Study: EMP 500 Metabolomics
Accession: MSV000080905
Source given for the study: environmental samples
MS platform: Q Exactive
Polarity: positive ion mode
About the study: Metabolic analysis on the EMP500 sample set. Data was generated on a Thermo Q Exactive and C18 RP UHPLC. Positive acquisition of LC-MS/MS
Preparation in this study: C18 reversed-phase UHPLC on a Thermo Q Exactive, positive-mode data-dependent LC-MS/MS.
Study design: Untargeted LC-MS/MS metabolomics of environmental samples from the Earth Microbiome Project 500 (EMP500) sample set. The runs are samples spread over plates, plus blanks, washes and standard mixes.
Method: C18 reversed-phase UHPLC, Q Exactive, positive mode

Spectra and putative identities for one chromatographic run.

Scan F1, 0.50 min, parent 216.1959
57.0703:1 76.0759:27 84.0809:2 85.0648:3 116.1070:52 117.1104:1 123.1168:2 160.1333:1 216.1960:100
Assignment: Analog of 4-Hydroxy-1-(2-hydroxyethyl)-2,2,6,6-tetramethylpiperidine (CC1(C)CC(O)CC(C)(C)N1CCO); mass difference +14.0157, +CH2. 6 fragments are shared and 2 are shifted. Formula C12H25NO2, [M+H]+. The link is tentative.
Peak assignments: m/z 216.1960 C12H26NO2+ (precursor); m/z 123.1168 C9H15+; m/z 116.1070 C6H14NO+; m/z 85.0648 C5H9O+; m/z 84.0809 C5H10N+; m/z 76.0759 C3H10NO+; m/z 57.0703 C4H9+

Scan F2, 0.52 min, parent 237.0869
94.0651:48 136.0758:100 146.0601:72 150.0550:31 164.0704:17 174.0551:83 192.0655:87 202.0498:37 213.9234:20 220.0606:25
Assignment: Formylkynurenine, C11H12N2O4, [M+H]+, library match (level 2). SMILES NC(CC(=O)c1ccccc1NC=O)C(=O)O.
Peak assignments: m/z 220.0606 C11H10NO4+; m/z 202.0498 C11H8NO3+; m/z 192.0655 C10H10NO3+; m/z 174.0551 C10H8NO2+; m/z 164.0704 C9H10NO2+ from *CC(=O)c1ccccc1NC=O; m/z 150.0550 C8H8NO2+ from *C(=O)c1ccccc1NC=O; m/z 146.0601 C9H8NO+; m/z 136.0758 C8H10NO+; m/z 94.0651 C6H8N+

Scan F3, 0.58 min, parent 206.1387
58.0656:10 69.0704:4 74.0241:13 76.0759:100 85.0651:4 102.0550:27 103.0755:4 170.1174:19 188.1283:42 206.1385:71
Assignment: Putatively Dexpanthenol (C9H19NO4, [M+H]+): CC(C)(CO)C(O)C(=O)NCCCO.
Peak assignments: m/z 206.1385 C9H20NO4+ (precursor); m/z 188.1283 C9H18NO3+; m/z 170.1174 C9H16NO2+; m/z 103.0755 C5H11O2+ from *C(O)C(C)(C)CO; m/z 102.0550 C4H8NO2+ from *C(=O)NCCCO; m/z 85.0651 C5H9O+; m/z 76.0759 C3H10NO+; m/z 74.0241 C2H4NO2+; m/z 69.0704 C5H9+; m/z 58.0656 C3H8N+

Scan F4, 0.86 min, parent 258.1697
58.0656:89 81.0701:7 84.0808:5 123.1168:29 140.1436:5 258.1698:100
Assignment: Ion C13H24NO4+, likely [M+H]+ of C13H23NO4; structure open.
Candidates for C13H23NO4 [M+H]+, with the chance of each: 4-oxo-4-(2,2,6,6-tetramethylpiperidin-4-yl)oxybutanoic acid, CC1(C)CC(OC(=O)CCC(=O)O)CC(C)(C)N1, p=39%; COC(=O)CC(=O)OC1CC(C)(C)NC(C)(C)C1, p=7%; other, p=54%
Peak assignments: m/z 258.1698 C13H24NO4+ (precursor); m/z 140.1436 C9H18N+; m/z 123.1168 C9H15+; m/z 84.0808 C5H10N+; m/z 81.0701 C6H9+; m/z 58.0656 C3H8N+

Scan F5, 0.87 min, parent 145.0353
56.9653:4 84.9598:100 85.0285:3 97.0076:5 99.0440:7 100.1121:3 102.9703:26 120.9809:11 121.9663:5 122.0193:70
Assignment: No annotation.

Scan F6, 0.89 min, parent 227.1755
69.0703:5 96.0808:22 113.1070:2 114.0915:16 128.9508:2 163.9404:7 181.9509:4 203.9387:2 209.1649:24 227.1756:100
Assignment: Ion formula C12H23N2O2+; adduct and structure open.
Peak assignments: m/z 227.1756 C12H23N2O2+ (precursor); m/z 209.1649 C12H21N2O+; m/z 114.0915 C6H12NO+; m/z 113.1070 C6H13N2+; m/z 96.0808 C6H10N+; m/z 69.0703 C5H9+

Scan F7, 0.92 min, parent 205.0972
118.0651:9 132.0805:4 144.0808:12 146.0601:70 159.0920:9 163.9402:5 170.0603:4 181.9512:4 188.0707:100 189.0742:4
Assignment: Neutral formula C11H12N2O2 ([M+H]+); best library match Tryptophan, SMILES NC(Cc1c[nH]c2ccccc12)C(=O)O. The spectrum does not separate it from O=C(O)CNCc1c[nH]c2ccccc12.
Peak assignments: m/z 188.0707 C11H10NO2+; m/z 170.0603 C11H8NO+; m/z 159.0920 C10H11N2+; m/z 146.0601 C9H8NO+; m/z 144.0808 C10H10N+; m/z 132.0805 C9H10N+; m/z 118.0651 C8H8N+

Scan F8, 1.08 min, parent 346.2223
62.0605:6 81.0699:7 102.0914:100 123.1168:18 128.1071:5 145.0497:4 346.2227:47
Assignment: Ion C17H32NO6+, likely [M+H]+ of C17H31NO6; structure open.
Candidates for C17H31NO6 [M+H]+, with the chance of each: CC1(C)CC(OC(=O)CCC(=O)OCCO)CC(C)(C)N1CCO (in silico), p=16%; CC1(C)CC(OCCOC(=O)CCC(=O)O)CC(C)(C)N1CCO (in silico), p=5%; other, p=79%
Peak assignments: m/z 346.2227 C17H32NO6+ (precursor); m/z 128.1071 C7H14NO+; m/z 123.1168 C9H15+; m/z 102.0914 C5H12NO+; m/z 81.0699 C6H9+; m/z 62.0605 C2H8NO+

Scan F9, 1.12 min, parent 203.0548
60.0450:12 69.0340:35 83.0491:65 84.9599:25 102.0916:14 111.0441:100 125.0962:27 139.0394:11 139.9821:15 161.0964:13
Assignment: Ion formula C8H11O6+; adduct and structure open.
Candidates for C8H10O6 [M+H]+, with the chance of each: diformyl hexanedioate, O=COC(=O)CCCCC(=O)OC=O, p=7%; O=COC1COC2C(OC=O)COC12 (in silico), p=4%; other, p=89%
Peak assignments: m/z 139.0394 C7H7O3+; m/z 111.0441 C6H7O2+; m/z 83.0491 C5H7O+; m/z 69.0340 C4H5O+

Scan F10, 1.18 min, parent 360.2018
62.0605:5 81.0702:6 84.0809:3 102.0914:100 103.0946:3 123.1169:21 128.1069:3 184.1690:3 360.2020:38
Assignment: Ion C17H30NO7+, likely [M+H]+ of C17H29NO7; structure open.
Candidates for C17H29NO7 [M+H]+, with the chance of each: CC1(C)CC(OC(=O)CC(CC(=O)O)C(=O)O)CC(C)(C)N1CCO (in silico), p=13%; other, p=87%
Peak assignments: m/z 360.2020 C17H30NO7+ (precursor); m/z 123.1169 C9H15+; m/z 102.0914 C5H12NO+; m/z 81.0702 C6H9+; m/z 62.0605 C2H8NO+

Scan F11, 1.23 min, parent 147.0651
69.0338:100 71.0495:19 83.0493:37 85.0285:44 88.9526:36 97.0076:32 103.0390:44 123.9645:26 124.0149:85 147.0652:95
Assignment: Ion formula C6H11O4+; adduct and structure open. Possibly formed in the source.
Peak assignments: m/z 147.0652 C6H11O4+ (precursor); m/z 103.0390 C4H7O3+; m/z 85.0285 C4H5O2+; m/z 83.0493 C5H7O+; m/z 71.0495 C4H7O+; m/z 69.0338 C4H5O+

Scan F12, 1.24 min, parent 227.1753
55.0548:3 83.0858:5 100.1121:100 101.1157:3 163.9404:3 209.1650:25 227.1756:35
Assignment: Ion formula C12H23N2O2+; adduct and structure open.
Peak assignments: m/z 227.1756 C12H23N2O2+ (precursor); m/z 209.1650 C12H21N2O+; m/z 100.1121 C6H14N+; m/z 83.0858 C6H11+

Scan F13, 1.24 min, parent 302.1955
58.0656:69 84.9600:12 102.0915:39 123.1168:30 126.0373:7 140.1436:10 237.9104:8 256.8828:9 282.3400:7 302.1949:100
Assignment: Ion C15H28NO5+, likely [M+H]+ of C15H27NO5; structure open. Likely class: Fatty Acyls.
Candidates for C15H27NO5 [M+H]+, with the chance of each: CC1(C)CC(OC(=O)CCC(=O)OCCO)CC(C)(C)N1, p=45%; CC1(C)CC(OCCOC(=O)CCC(=O)O)CC(C)(C)N1 (in silico), p=3%; other, p=52%
Peak assignments: m/z 302.1949 C15H28NO5+ (precursor); m/z 140.1436 C9H18N+; m/z 123.1168 C9H15+; m/z 102.0915 C5H12NO+; m/z 58.0656 C3H8N+

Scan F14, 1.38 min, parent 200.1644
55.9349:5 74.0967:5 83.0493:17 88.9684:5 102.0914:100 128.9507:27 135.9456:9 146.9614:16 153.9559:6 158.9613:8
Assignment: Ion formula C11H22NO2+; adduct and structure open.
Peak assignments: m/z 83.0493 C5H7O+

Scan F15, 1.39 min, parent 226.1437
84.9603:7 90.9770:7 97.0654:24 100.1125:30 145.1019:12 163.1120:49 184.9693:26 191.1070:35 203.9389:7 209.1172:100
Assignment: Ion formula C12H20NO3+; adduct and structure open.
Peak assignments: m/z 209.1172 C12H17O3+; m/z 191.1070 C12H15O2+; m/z 163.1120 C11H15O+; m/z 145.1019 C11H13+; m/z 100.1125 C6H14N+; m/z 97.0654 C6H9O+

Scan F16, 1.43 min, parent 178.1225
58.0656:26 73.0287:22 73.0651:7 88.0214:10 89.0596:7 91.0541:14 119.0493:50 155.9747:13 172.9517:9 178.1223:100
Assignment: Ion formula C11H16NO+; adduct and structure open.
Candidates for C11H16NO [M]+, with the chance of each: trimethyl(phenacyl)azanium, C[N+](C)(C)CC(=O)c1ccccc1, p=40%; (2-formylphenyl)methyl-trimethylazanium, C[N+](C)(C)Cc1ccccc1C=O, p=14%; (3-formylphenyl)methyl-trimethylazanium, C[N+](C)(C)Cc1cccc(C=O)c1, p=10%; (4-formylphenyl)methyl-trimethylazanium, C[N+](C)(C)Cc1ccc(C=O)cc1, p=3%; other, p=33%
Peak assignments: m/z 178.1223 C11H16NO+ (precursor); m/z 119.0493 C8H7O+; m/z 91.0541 C7H7+; m/z 73.0651 C4H9O+; m/z 58.0656 C3H8N+

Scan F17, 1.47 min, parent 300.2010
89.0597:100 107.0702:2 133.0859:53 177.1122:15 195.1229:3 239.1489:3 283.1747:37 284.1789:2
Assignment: C12H26O7, seen as [M+NH4]+; assigned to Hexaethylene glycol, OCCOCCOCCOCCOCCOCCO.
Candidates for C12H26O7 [M+NH4]+, with the chance of each: Hexaethylene glycol, OCCOCCOCCOCCOCCOCCO, p=95%; other, p=5%
Peak assignments: m/z 283.1747 C12H27O7+; m/z 133.0859 C6H13O3+ from *CCOCCOCCO; m/z 89.0597 C4H9O2+ from *CCOCCO

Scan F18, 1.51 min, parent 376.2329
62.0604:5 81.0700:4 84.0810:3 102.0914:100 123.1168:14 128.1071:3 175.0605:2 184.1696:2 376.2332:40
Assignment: Tentative composition C18H34NO7+.
Peak assignments: m/z 376.2332 C18H34NO7+ (precursor); m/z 123.1168 C9H15+; m/z 102.0914 C5H12NO+; m/z 81.0700 C6H9+; m/z 62.0604 C2H8NO+

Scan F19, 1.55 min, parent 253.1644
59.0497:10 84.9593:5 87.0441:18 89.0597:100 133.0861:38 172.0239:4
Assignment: Ion C11H25O6+, likely [M+H]+ of C11H24O6; structure open.
Candidates for C11H24O6 [M+H]+, with the chance of each: OCCCOCCOCCOCCOCCO (in silico), p=6%; CC(O)COCCOCCOCCOCCO, p=4%; 2,5,8,11,14-Pentaoxahexadecan-16-ol, COCCOCCOCCOCCOCCO, p=3%; other, p=87%
Peak assignments: m/z 133.0861 C6H13O3+; m/z 89.0597 C4H9O2+; m/z 87.0441 C4H7O2+; m/z 59.0497 C3H7O+

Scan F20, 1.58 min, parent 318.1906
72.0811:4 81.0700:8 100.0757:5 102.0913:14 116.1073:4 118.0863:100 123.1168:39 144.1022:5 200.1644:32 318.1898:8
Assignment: Ion formula C15H28NO6+; adduct and structure open.
Peak assignments: m/z 318.1898 C15H28NO6+ (precursor); m/z 200.1644 C11H22NO2+; m/z 144.1022 C7H14NO2+; m/z 123.1168 C9H15+; m/z 118.0863 C5H12NO2+; m/z 116.1073 C6H14NO+; m/z 102.0913 C5H12NO+; m/z 100.0757 C5H10NO+; m/z 81.0700 C6H9+

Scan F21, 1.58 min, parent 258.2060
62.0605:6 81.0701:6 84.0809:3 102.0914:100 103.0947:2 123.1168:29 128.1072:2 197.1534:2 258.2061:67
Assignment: Ion C14H28NO3+, likely [M+H]+ of C14H27NO3; structure open.
Candidates for C14H27NO3 [M+H]+, with the chance of each: CCC(=O)OC1CC(C)(C)N(CCO)C(C)(C)C1 (in silico), p=6%; CCOC(=O)C1CC(C)(C)N(CCO)C(C)(C)C1, p=6%; other, p=88%
Peak assignments: m/z 258.2061 C14H28NO3+ (precursor); m/z 123.1168 C9H15+; m/z 102.0914 C5H12NO+; m/z 81.0701 C6H9+; m/z 62.0605 C2H8NO+

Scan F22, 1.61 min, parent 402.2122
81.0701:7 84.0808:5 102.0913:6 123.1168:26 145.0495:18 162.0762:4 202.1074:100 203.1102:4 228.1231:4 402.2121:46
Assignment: Ion C19H32NO8+, likely [M+H]+ of C19H31NO8; structure open.
Candidates for C19H31NO8 [M+H]+, with the chance of each: CC1(C)CC(OC(=O)CCC(=O)O)CC(C)(C)N1CCOC(=O)CCC(=O)O (in silico), p=22%; other, p=78%
Peak assignments: m/z 402.2121 C19H32NO8+ (precursor); m/z 202.1074 C9H16NO4+; m/z 162.0762 C6H12NO4+; m/z 145.0495 C6H9O4+; m/z 123.1168 C9H15+; m/z 102.0913 C5H12NO+; m/z 84.0808 C5H10N+; m/z 81.0701 C6H9+

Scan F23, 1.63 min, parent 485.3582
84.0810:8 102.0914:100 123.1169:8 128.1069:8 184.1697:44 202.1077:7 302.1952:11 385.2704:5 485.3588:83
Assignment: Ion C26H49N2O6+, likely [M+H]+ of C26H48N2O6; structure open.
Candidates for C26H48N2O6 [M+H]+, with the chance of each: CC1(C)CC(OC(=O)CCC(=O)OC2CC(C)(C)N(CCO)C(C)(C)C2)CC(C)(C)N1CCO, p=49%; CCON1C(C)(C)CC(OC(=O)CCC(=O)OC2CC(C)(C)N(OCC)C(C)(C)C2)CC1(C)C, p=5%; other, p=46%
Peak assignments: m/z 485.3588 C26H49N2O6+ (precursor); m/z 385.2704 C20H37N2O5+; m/z 302.1952 C15H28NO5+; m/z 202.1077 C9H16NO4+; m/z 184.1697 C11H22NO+; m/z 128.1069 C7H14NO+; m/z 123.1169 C9H15+; m/z 102.0914 C5H12NO+; m/z 84.0810 C5H10N+

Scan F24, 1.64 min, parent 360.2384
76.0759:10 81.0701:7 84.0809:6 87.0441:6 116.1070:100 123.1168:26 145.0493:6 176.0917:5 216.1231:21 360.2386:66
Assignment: Ion C18H34NO6+, likely [M+H]+ of C18H33NO6; structure open.
Peak assignments: m/z 360.2386 C18H34NO6+ (precursor); m/z 216.1231 C10H18NO4+; m/z 176.0917 C7H14NO4+; m/z 145.0493 C6H9O4+; m/z 123.1168 C9H15+; m/z 116.1070 C6H14NO+; m/z 87.0441 C4H7O2+; m/z 84.0809 C5H10N+; m/z 81.0701 C6H9+; m/z 76.0759 C3H10NO+

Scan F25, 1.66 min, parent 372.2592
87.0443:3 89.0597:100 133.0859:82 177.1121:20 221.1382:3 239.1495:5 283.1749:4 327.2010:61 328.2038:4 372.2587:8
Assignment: Ion C16H38NO8+, likely [M+NH4]+ of C16H34O8; structure open.
Candidates for C16H34O8 [M+NH4]+, with the chance of each: CCOCCOCCOCCOCCOCCOCCOCCO, p=20%; other, p=80%
Peak assignments: m/z 372.2587 C16H38NO8+ (precursor); m/z 327.2010 C14H31O8+; m/z 239.1495 C10H23O6+; m/z 177.1121 C8H17O4+; m/z 133.0859 C6H13O3+; m/z 89.0597 C4H9O2+

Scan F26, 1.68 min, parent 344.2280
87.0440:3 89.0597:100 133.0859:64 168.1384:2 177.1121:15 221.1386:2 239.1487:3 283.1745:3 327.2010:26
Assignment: C14H30O8, seen as [M+NH4]+; assigned to heptaethylene glycol, OCCOCCOCCOCCOCCOCCOCCO.
Candidates for C14H30O8 [M+NH4]+, with the chance of each: heptaethylene glycol, OCCOCCOCCOCCOCCOCCOCCO, p=96%; other, p=4%
Peak assignments: m/z 327.2010 C14H31O8+; m/z 177.1121 C8H17O4+ from *CCOCCOCCOCCO; m/z 133.0859 C6H13O3+ from *CCOCCOCCO; m/z 89.0597 C4H9O2+ from *CCOCCO

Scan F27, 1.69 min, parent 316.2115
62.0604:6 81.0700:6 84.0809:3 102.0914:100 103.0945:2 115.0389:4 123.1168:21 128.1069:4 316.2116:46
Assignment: Ion C16H30NO5+, likely [M+H]+ of C16H29NO5; structure open. Likely class: Fatty Acyls.
Candidates for C16H29NO5 [M+H]+, with the chance of each: COC(=O)CCC(=O)OCCN1C(C)(C)CC(O)CC1(C)C, p=11%; CC1(C)CC(OC(=O)CCCC(=O)O)CC(C)(C)N1CCO (in silico), p=3%; COC(=O)CCC(=O)OC1CC(C)(C)N(CCO)C(C)(C)C1 (in silico), p=3%; other, p=83%
Peak assignments: m/z 316.2116 C16H30NO5+ (precursor); m/z 123.1168 C9H15+; m/z 102.0914 C5H12NO+; m/z 81.0700 C6H9+; m/z 62.0604 C2H8NO+

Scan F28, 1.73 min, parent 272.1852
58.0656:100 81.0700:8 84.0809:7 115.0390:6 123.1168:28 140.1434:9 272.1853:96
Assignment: Ion formula C14H26NO4+; adduct and structure open.
Peak assignments: m/z 272.1853 C14H26NO4+ (precursor); m/z 140.1434 C9H18N+; m/z 123.1168 C9H15+; m/z 115.0390 C5H7O3+; m/z 84.0809 C5H10N+; m/z 81.0700 C6H9+; m/z 58.0656 C3H8N+

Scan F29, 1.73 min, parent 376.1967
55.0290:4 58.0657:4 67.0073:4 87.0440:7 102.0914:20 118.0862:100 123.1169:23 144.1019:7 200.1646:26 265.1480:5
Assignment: Ion C17H30NO8+, likely [M+H]+ of C17H29NO8; structure open.
Peak assignments: m/z 200.1646 C11H22NO2+; m/z 144.1019 C7H14NO2+; m/z 123.1169 C9H15+; m/z 118.0862 C5H12NO2+; m/z 102.0914 C5H12NO+; m/z 87.0440 C4H7O2+; m/z 58.0657 C3H8N+

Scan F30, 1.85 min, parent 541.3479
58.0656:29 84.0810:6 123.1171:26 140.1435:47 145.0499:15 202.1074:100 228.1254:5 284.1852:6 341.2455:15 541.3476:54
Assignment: Ion C28H49N2O8+, likely [M+H]+ of C28H48N2O8; structure open.
Candidates for C28H48N2O8 [M+H]+, with the chance of each: CC1(C)CC(OC(=O)CCC(=O)OCCOC(=O)CCC(=O)OC2CC(C)(C)NC(C)(C)C2)CC(C)(C)N1 (in silico), p=16%; other, p=84%
Peak assignments: m/z 541.3476 C28H49N2O8+ (precursor); m/z 341.2455 C18H33N2O4+; m/z 284.1852 C15H26NO4+; m/z 202.1074 C9H16NO4+; m/z 145.0499 C6H9O4+; m/z 140.1435 C9H18N+; m/z 123.1171 C9H15+; m/z 84.0810 C5H10N+; m/z 58.0656 C3H8N+

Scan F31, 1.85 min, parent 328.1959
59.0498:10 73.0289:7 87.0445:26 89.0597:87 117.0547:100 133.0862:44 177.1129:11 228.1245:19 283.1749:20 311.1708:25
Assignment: Ion C13H30NO8+, likely [M+NH4]+ of C13H26O8; structure open.
Candidates for C13H26O8 [M+NH4]+, with the chance of each: O=COCCOCCOCCOCCOCCOCCO, p=45%; COC(=O)COCCOCCOCCOCCOCCO, p=11%; other, p=44%
Peak assignments: m/z 311.1708 C13H27O8+; m/z 283.1749 C12H27O7+; m/z 228.1245 C11H18NO4+; m/z 177.1129 C8H17O4+; m/z 133.0862 C6H13O3+; m/z 117.0547 C5H9O3+; m/z 89.0597 C4H9O2+; m/z 87.0445 C4H7O2+; m/z 73.0289 C3H5O2+; m/z 59.0498 C3H7O+

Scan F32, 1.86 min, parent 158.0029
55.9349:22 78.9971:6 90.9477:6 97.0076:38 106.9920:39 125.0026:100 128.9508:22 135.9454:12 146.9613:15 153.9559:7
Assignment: Unknown.

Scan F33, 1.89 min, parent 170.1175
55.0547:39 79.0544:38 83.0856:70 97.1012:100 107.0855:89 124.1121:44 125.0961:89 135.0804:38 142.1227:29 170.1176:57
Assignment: Level 3: related to the [M+H-H2O]+ ion of Azelaic acid, O=C(O)CCCCCCCC(=O)O, with +HN -O (-0.9840 Da). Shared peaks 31, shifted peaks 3. Ion formula C9H16NO2+. Probably O replaced by NH (such as acid to amide); the site is not known. The scaffold is a hypothesis.
Peak assignments: m/z 170.1176 C9H16NO2+ (precursor); m/z 135.0804 C9H11O+; m/z 125.0961 C8H13O+; m/z 124.1121 C8H14N+; m/z 107.0855 C8H11+; m/z 97.1012 C7H13+; m/z 83.0856 C6H11+; m/z 79.0544 C6H7+; m/z 55.0547 C4H7+

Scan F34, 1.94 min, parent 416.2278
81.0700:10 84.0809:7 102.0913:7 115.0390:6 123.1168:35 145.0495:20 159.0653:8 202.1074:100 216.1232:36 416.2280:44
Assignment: Ion C20H34NO8+, likely [M+H]+ of C20H33NO8; structure open.
Peak assignments: m/z 416.2280 C20H34NO8+ (precursor); m/z 216.1232 C10H18NO4+; m/z 202.1074 C9H16NO4+; m/z 159.0653 C7H11O4+; m/z 145.0495 C6H9O4+; m/z 123.1168 C9H15+; m/z 115.0390 C5H7O3+; m/z 102.0913 C5H12NO+; m/z 84.0809 C5H10N+; m/z 81.0700 C6H9+

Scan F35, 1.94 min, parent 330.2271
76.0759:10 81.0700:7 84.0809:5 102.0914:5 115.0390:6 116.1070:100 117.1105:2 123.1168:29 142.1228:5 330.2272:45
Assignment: Ion C17H32NO5+, likely [M+H]+ of C17H31NO5; structure open.
Candidates for C17H31NO5 [M+H]+, with the chance of each: COCCN1C(C)(C)CC(OC(=O)CCCC(=O)O)CC1(C)C (in silico), p=9%; COCCN1C(C)(C)CC(OC(=O)CCC(=O)OC)CC1(C)C (in silico), p=6%; other, p=85%
Peak assignments: m/z 330.2272 C17H32NO5+ (precursor); m/z 142.1228 C8H16NO+; m/z 123.1168 C9H15+; m/z 116.1070 C6H14NO+; m/z 115.0390 C5H7O3+; m/z 102.0914 C5H12NO+; m/z 84.0809 C5H10N+; m/z 81.0700 C6H9+; m/z 76.0759 C3H10NO+

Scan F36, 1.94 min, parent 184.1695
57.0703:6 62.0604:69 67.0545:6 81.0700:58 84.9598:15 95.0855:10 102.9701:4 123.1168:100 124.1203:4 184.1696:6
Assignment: Ion formula C11H22NO+; adduct and structure open.
Peak assignments: m/z 184.1696 C11H22NO+ (precursor); m/z 123.1168 C9H15+; m/z 95.0855 C7H11+; m/z 81.0700 C6H9+; m/z 67.0545 C5H7+; m/z 62.0604 C2H8NO+; m/z 57.0703 C4H9+

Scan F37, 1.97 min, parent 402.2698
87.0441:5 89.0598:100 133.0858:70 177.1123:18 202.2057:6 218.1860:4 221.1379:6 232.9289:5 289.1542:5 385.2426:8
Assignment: Ion C17H40NO9+, likely [M+NH4]+ of C17H36O9; structure open. Likely class: Organooxygen compounds.
Candidates for C17H36O9 [M+NH4]+, with the chance of each: COCCOCCOCCOCCOCCOCCOCCOCCO, p=23%; OCCOCCOCCOCCCOCCOCCOCCOCCO (in silico), p=6%; OCCOCCOCCCOCCOCCOCCOCCOCCO (in silico), p=3%; other, p=68%
Peak assignments: m/z 385.2426 C17H37O9+; m/z 221.1379 C10H21O5+; m/z 177.1123 C8H17O4+; m/z 133.0858 C6H13O3+; m/z 89.0598 C4H9O2+; m/z 87.0441 C4H7O2+

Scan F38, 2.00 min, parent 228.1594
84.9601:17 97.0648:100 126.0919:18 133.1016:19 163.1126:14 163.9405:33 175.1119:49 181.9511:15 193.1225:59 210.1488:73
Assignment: Ion formula C12H22NO3+; adduct and structure open.
Peak assignments: m/z 210.1488 C12H20NO2+; m/z 193.1225 C12H17O2+; m/z 175.1119 C12H15O+; m/z 163.1126 C11H15O+; m/z 133.1016 C10H13+; m/z 97.0648 C6H9O+
